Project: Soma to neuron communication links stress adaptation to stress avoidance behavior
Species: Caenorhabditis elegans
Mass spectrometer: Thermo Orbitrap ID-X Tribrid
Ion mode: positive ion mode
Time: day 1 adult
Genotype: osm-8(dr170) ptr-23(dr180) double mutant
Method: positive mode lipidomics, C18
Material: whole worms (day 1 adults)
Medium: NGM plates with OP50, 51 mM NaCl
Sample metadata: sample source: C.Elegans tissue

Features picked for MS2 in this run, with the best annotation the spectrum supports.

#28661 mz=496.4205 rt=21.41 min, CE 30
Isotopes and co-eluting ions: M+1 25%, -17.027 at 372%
88.1117:22
89.0596:99
95.0423:16
102.1278:18
133.0859:100
140.1483:16
143.0618:14
177.1122:26
283.1747:45 C12H27O7+
449.8797:17
Best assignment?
Ion formula C26H58NO7+; adduct and structure open. (p = 0.92)

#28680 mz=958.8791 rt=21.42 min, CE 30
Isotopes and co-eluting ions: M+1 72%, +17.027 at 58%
102.1270:46
109.1011:34 C8H13+
111.1164:10 C8H15+
121.1013:15 C9H13+
123.1170:13 C9H15+
135.1163:12 C10H15+
149.1318:11 C11H17+
168.0396:9
234.8139:8
603.5370:33
614.5256:12 C40H70O4+•
617.5505:10 C40H73O4+
631.5707:64
632.5734:25
633.5779:14
634.5909:10
643.5676:19
644.5699:46
645.5732:52
659.5957:100 C43H79O4+
660.6005:26
663.6253:9 C43H83O4+
What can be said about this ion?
Ion formula C61H116NO6+; adduct and structure open. Likely class: Glycerolipids. (p = 1.00)

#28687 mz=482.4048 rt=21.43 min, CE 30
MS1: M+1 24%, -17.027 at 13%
67.9010:10
89.0594:96
133.0857:100
177.1124:24
180.8685:9
283.1751:39 C12H27O7+
Best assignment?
Likely formula C25H52O7 ([M+NH4]+, ion C25H56NO7+). Likely class: Organooxygen compounds. (p = 0.93).
Chance of each structure for C25H52O7 [M+NH4]+: CCCCCCCCCCCCCOCCOCCOCCOCCOCCOCCO, p=0.28 | CCCCCCCCCCCC(C)OCCOCCOCCOCCOCCOCCO (in silico), p=0.06 | other, p=0.66

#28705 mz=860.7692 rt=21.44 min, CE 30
95.0849:20 C7H11+
97.1010:5 C7H13+
109.1014:10 C8H13+
111.1168:5 C8H15+
121.1012:12 C9H13+
123.1170:5 C9H15+
134.1679:4
135.1169:9 C10H15+
137.1317:5 C10H17+
268.3033:7
313.1800:4 C20H25O3+
561.4816:7
575.5035:100 C37H67O4+
576.5076:9
589.5194:39 C38H69O4+
691.9752:5
Best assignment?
Likely formula C54H98O6 ([M+NH4]+, ion C54H102NO6+). Likely class: Glycerolipids. (p = 0.93)

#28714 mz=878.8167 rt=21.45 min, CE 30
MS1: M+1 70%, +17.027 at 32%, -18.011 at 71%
95.0854:31 C7H11+
97.1011:18 C7H13+
109.1009:35 C8H13+
111.1168:13 C8H15+
121.1014:10 C9H13+
123.1169:19 C9H15+
135.1172:12 C10H15+
137.1328:11 C10H17+
151.1469:9 C11H19+
239.2376:10
267.2704:7
549.4869:9 C35H65O4+
563.5057:25
565.5154:35
577.5196:100 C37H69O4+
578.5141:9 C36H68NO4+
579.5350:26 C37H71O4+
591.5361:94
592.5407:12
593.5515:90
605.5508:74 C39H73O4+
619.5690:17
647.0328:7
What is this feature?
[M+NH4]+ of TG 52:1, C55H104O6 (rule-based lipid annotation).

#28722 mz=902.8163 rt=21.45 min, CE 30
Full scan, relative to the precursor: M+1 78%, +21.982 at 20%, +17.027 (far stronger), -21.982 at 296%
95.0851:42 C7H11+
97.1011:28 C7H13+
109.1010:20 C8H13+
111.1171:22 C8H15+
121.1012:19 C9H13+
123.1170:16 C9H15+
135.1170:24 C10H15+
149.1333:15
163.1484:10 C12H19+
195.1756:7
227.2117:8
265.2527:15 C18H33O+
402.3814:7
420.2260:8
589.5186:85 C38H69O4+
590.5187:7
603.5352:100 C39H71O4+
604.5394:12
605.5478:15 C39H73O4+
615.5327:9 C40H71O4+
617.5504:91 C40H73O4+
618.5515:19
What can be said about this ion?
Level 3: TG 54:3 | C57H104O6 | [M+NH4]+. Only the total of carbons and double bonds is known.

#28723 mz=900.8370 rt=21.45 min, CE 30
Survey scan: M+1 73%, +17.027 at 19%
95.0855:25 C7H11+
97.1011:19 C7H13+
109.1010:31 C8H13+
111.1169:11 C8H15+
121.1015:10 C9H13+
123.1166:11 C9H15+
135.1171:22 C10H15+
265.2525:14 C18H33O+
391.2235:9
577.5568:19
589.5172:100 C38H69O4+
601.5145:14
603.5365:21
604.5457:11
615.5354:26
617.5506:41 C40H73O4+
640.7490:12
Which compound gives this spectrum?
Ion formula C58H110NO5+; adduct and structure open. Another ion of the same compound would help confirm this. (p = 0.96)

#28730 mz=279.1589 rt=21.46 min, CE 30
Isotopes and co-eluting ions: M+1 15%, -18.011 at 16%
53.9422:8
82.0173:8
149.0234:100 C8H5O3+
150.8699:9
Identity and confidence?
Ion formula C16H23O4+; adduct and structure open. Likely class: Benzene and substituted derivatives. (p = 1.00).
Chance of each structure for C16H22O4 [M+H]+: Dibutyl phthalate, CCCCOC(=O)c1ccccc1C(=O)OCCCC, p=0.19 | Diisobutyl phthalate, CC(C)COC(=O)c1ccccc1C(=O)OCC(C)C, p=0.04 | Octyl hydrogen phthalate, CCCCCCCCOC(=O)c1ccccc1C(=O)O, p=0.04 | other, p=0.73

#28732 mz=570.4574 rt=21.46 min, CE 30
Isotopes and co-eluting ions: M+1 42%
66.0764:8
89.0595:81 C4H9O2+
132.1166:6
133.0857:100 C6H13O3+
158.8772:7
177.1125:28 C8H17O4+
310.6819:6
339.9874:7
371.2265:18 C16H35O9+
Annotation?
Likely formula C29H60O9 ([M+NH4]+, ion C29H64NO9+). Likely class: Organooxygen compounds. (p = 0.94).
Chance of each structure for C29H60O9 [M+NH4]+: CCCCCCCCCCCC(C)OCCOCCOCCOCCOCCOCCOCCOCCO, p=0.26 | CCCCCCCCCCCCCOCCOCCOCCOCCOCCOCCOCCOCCO, p=0.14 | CCCCCCCCCCC(CC)OCCOCCOCCOCCOCCOCCOCCOCCO (in silico), p=0.04 | CCCCCCC(CCCCCC)OCCOCCOCCOCCOCCOCCOCCOCCO (in silico), p=0.03 | other, p=0.53

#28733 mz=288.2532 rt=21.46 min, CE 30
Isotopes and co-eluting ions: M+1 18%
88.0761:43 C4H10NO+
106.0858:100 C4H12NO2+
157.8889:8
207.1078:11
227.2001:21 C14H27O2+ (C2H7NO lost)
288.2518:16 C16H34NO3+ (precursor)
Annotation?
[M+H]+ of C16H33NO3: Lauryl diethanolamide, CCCCCCCCCCCC(=O)N(CCO)CCO, or an isomer much like it. Likely class: Fatty Acyls. (p = 0.99).
Chance of each structure for C16H33NO3 [M+H]+: Lauryl diethanolamide, CCCCCCCCCCCC(=O)N(CCO)CCO, p=0.16 | other, p=0.84

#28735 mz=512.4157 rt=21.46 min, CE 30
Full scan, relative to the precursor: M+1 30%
89.0596:94 C4H9O2+
133.0856:100 C6H13O3+
177.1121:23 C8H17O4+
195.1461:11
327.2020:37
Which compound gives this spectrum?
Likely formula C26H54O8 ([M+NH4]+, ion C26H58NO8+). Likely class: Organooxygen compounds. (p = 0.96).
Chance of each structure for C26H54O8 [M+NH4]+: Dodecylheptaglycol, CCCCCCCCCCCCOCCOCCOCCOCCOCCOCCOCCO, p=0.30 | CCCCCCCCCCC(C)OCCOCCOCCOCCOCCOCCOCCO (in silico), p=0.05 | other, p=0.65

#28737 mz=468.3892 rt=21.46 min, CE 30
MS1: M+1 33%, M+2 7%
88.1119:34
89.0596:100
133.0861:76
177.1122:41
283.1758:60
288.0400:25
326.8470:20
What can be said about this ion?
Ion formula C24H54NO7+; adduct and structure open. Likely class: Organooxygen compounds. (p = 0.93)

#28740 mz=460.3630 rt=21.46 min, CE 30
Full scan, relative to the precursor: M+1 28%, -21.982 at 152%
50.9324:30
88.1120:58
101.9180:28
102.1277:49
119.0855:61 C9H11+
159.0652:100 C7H11O4+
291.9456:26
383.3186:59
436.5295:24
Annotation?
Ion formula C25H50NO6+; adduct and structure open. (p = 0.96)

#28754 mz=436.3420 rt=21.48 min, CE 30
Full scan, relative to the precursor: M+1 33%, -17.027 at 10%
149.0228:100 C8H5O3+
167.0338:28 C8H7O4+
290.1526:18
408.8336:20
Annotation?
Ion formula C26H46NO4+; adduct and structure open. Likely class: Benzene and substituted derivatives. (p = 0.93).
Chance of each structure for C26H42O4 [M+NH4]+: Dinonyl phthalate, CCCCCCCCCOC(=O)c1ccccc1C(=O)OCCCCCCCCC, p=0.18 | 2-octadecoxycarbonylbenzoic acid, CCCCCCCCCCCCCCCCCCOC(=O)c1ccccc1C(=O)O, p=0.06 | Octyl decyl phthalate, CCCCCCCCCCOC(=O)c1ccccc1C(=O)OCCCCCCCC, p=0.05 | other, p=0.71

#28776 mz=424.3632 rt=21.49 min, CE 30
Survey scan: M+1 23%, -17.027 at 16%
88.1124:32
89.0595:68
133.0861:100
239.1491:54 C10H23O6+
240.0880:34
299.0069:33
What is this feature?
Ion formula C22H50NO6+; adduct and structure open. Likely class: Organooxygen compounds. (p = 0.98)

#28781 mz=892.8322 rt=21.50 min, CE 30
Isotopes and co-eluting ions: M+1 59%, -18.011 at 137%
95.0853:28 C7H11+
97.1010:16 C7H13+
109.1010:19 C8H13+
111.1166:8 C8H15+
121.1009:6 C9H13+
123.1166:13 C9H15+
135.1168:7 C10H15+
137.1323:7 C10H17+
149.1325:5 C11H17+
239.2365:5 C16H31O+
267.2679:6 C18H35O+
535.4719:6 C34H63O4+
563.5033:24 C36H67O4+
577.5181:7 C37H69O4+
579.5341:40 C37H71O4+
591.5345:100 C38H71O4+
592.5388:10
593.5493:8 C38H73O4+
605.5493:17 C39H73O4+
607.5659:60 C39H75O4+
608.5716:6
619.5658:50 C40H75O4+
620.5707:5
633.5811:4 C41H77O4+
647.5980:6
Best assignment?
Level 3: TG 53:1 | C56H106O6 | [M+NH4]+.

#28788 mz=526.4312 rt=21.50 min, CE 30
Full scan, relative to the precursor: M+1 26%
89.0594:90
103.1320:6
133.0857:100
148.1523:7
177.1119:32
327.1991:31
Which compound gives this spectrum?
Likely formula C27H56O8 ([M+NH4]+, ion C27H60NO8+). Likely class: Organooxygen compounds. (p = 0.98).
Chance of each structure for C27H56O8 [M+NH4]+: CCCCCCCCCCCCCOCCOCCOCCOCCOCCOCCOCCO, p=0.19 | CCCCCCCCCCCC(C)OCCOCCOCCOCCOCCOCCOCCO (in silico), p=0.10 | other, p=0.71

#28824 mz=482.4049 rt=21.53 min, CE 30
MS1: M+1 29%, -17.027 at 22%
52.9176:10
70.0020:10
89.0595:100
133.0857:89
177.1125:27
178.9340:10
283.1741:42 C12H27O7+
Which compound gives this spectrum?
Likely formula C25H52O7 ([M+NH4]+, ion C25H56NO7+). Likely class: Organooxygen compounds. (p = 0.93).
Chance of each structure for C25H52O7 [M+NH4]+: CCCCCCCCCCCCCOCCOCCOCCOCCOCCOCCO, p=0.28 | CCCCCCCCCCCC(C)OCCOCCOCCOCCOCCOCCO (in silico), p=0.06 | other, p=0.66
